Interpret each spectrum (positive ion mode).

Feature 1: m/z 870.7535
81.070; 63 = C6H9+
93.070; 31 = C7H9+
95.086; 62 = C7H11+
109.101; 29 = C8H13+
121.101; 35 = C9H13+
135.117; 24 = C10H15+
184.073; 100 = C9H12O4+•
262.257; 68
573.488; 50 = C37H65O4+
575.504; 61 = C37H67O4+
576.505; 28
593.277; 24
597.488; 43 = C39H65O4+
692.654; 46 = C44H86NO4+
ID: The ion is best explained as C55H100NO6+. Eluted at 369 s.

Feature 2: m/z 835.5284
81.070; 39 = C6H9+
83.086; 12 = C6H11+
85.101; 12 = C6H13+
93.070; 8 = C7H9+
95.086; 41 = C7H11+
97.101; 8 = C7H13+
107.086; 7 = C8H11+
109.101; 22 = C8H13+
123.117; 11 = C9H15+
146.982; 8
184.073; 10 = C9H12O4+•
575.503; 100 = C37H67O4+
576.507; 48
577.514; 12
ID: Lipid PI 34:2 (C43H79O13P, [M+H]+); chains and positions are not fixed. Eluted at 328 s.

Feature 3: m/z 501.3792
81.070; 86 = C6H9+
83.086; 56 = C6H11+
95.086; 100 = C7H11+
97.101; 58 = C7H13+
109.101; 58 = C8H13+
121.101; 54 = C9H13+
123.117; 38 = C9H15+
135.117; 49 = C10H15+
149.133; 36 = C11H17+
335.294; 46 = C22H39O2+
371.316; 98 = C22H43O4+
409.331; 62 = C25H45O4+ loss of C3H8O3
427.342; 66 = C25H47O5+ loss of C3H6O2
501.378; 63 = C28H53O7+ (precursor)
ID: Formula C28H52O7 ([M+H]+), rings plus double bonds: 3. No structure assigned. Eluted at 322 s.

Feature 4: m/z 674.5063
91.103; 6
95.086; 8 = C7H11+
102.092; 6
115.077; 7
117.091; 100 = C6H13O2+
147.046; 9
155.856; 6
175.122; 6
175.135; 34 = C12H17N+•
233.177; 7
370.887; 7
447.353; 7
575.516; 9
576.510; 10
ID: Ion formula C33H72NO12+; adduct and structure open. This ion alone may not settle the call. Eluted at 282 s.

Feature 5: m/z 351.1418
85.066; 7 = C5H9O+
90.977; 2
109.102; 3 = C8H13+
113.060; 2 = C6H9O2+
129.092; 2
155.071; 1 = C8H11O3+
155.109; 9
159.102; 16 = C8H15O3+
173.118; 12 = C9H17O3+
191.068; 12 = C9H12NaO3+
230.142; 2
268.240; 2
310.027; 2
351.142; 100 = C16H24NaO7+ (precursor)
ID: Ion C16H24NaO7+, likely [M+Na]+ of C16H24O7; structure open. This ion alone may not settle the call. Eluted at 117 s.

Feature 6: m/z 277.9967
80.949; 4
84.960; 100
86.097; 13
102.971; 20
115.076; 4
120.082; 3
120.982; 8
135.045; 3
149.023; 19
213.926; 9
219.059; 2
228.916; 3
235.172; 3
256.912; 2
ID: No annotation. Eluted at 131 s.

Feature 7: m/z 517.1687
88.122; 1
117.092; 2 = C6H13O2+
140.070; 1
168.170; 1
177.840; 2
205.050; 7 = C11H9O4+
250.085; 9 = C13H14O5+•
251.088; 10 = C11H16NaO5+
289.071; 3 = C15H13O6+
309.234; 2
358.321; 1
405.090; 5
433.083; 2
517.168; 100 = C24H30NaO11+ (precursor)
ID: Ion C24H30NaO11+, likely [M+Na]+ of C24H30O11; structure open. Eluted at 152 s.

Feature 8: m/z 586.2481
93.034; 10 = C6H5O+
106.042; 7
121.066; 12
125.060; 5 = C7H9O2+
131.050; 7
137.062; 15
149.060; 44 = C9H9O2+
153.093; 13
163.077; 15
177.055; 38 = C10H9O3+
181.088; 33 = C13H11N+•
209.081; 100 = C11H13O4+
210.087; 7
217.089; 5
ID: Ion formula C27H40NO13+; adduct and structure open. Eluted at 147 s.

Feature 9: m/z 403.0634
86.098; 2
121.027; 2
145.030; 9
177.055; 21 = C10H9O3+
178.060; 2
199.037; 14 = C10H8NaO3+
207.067; 4
224.058; 4
226.996; 6
227.016; 100 = C7H8NaO7+
228.024; 5
232.932; 12
250.942; 4
403.069; 4
ID: Ion C17H16NaO10+, likely [M+Na]+ of C17H16O10; structure open. Eluted at 110 s.

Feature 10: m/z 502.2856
85.029; 5 = C4H5O2+
87.045; 16 = C4H7O2+
89.060; 43 = C4H9O2+
103.077; 14
107.022; 3
115.096; 3
131.070; 100 = C6H11O3+
133.086; 30 = C6H13O3+
140.070; 20
154.192; 3
177.114; 6
189.114; 4
232.073; 6
323.210; 7
ID: Ion formula C21H44NO12+; adduct and structure open. Eluted at 153 s.

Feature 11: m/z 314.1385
81.071; 4
84.960; 4
109.103; 3
121.065; 31 = C8H9O+
145.028; 26 = C9H5O2+
177.055; 100 = C10H9O3+
178.060; 11
195.139; 5
202.110; 3
204.935; 5
214.918; 3
232.928; 27
250.939; 18
314.143; 19
ID: Ion formula C18H20NO4+; adduct and structure open. Likely class: Phenols. Eluted at 189 s.

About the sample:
Source: Zea mays
Instrument: Q-Exactive
Preparation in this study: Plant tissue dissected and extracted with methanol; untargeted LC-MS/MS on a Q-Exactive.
Material: corn plant tissue
Extract: methanol
Treatment: untreated control
Project: Corn-Bacillus Interaction V
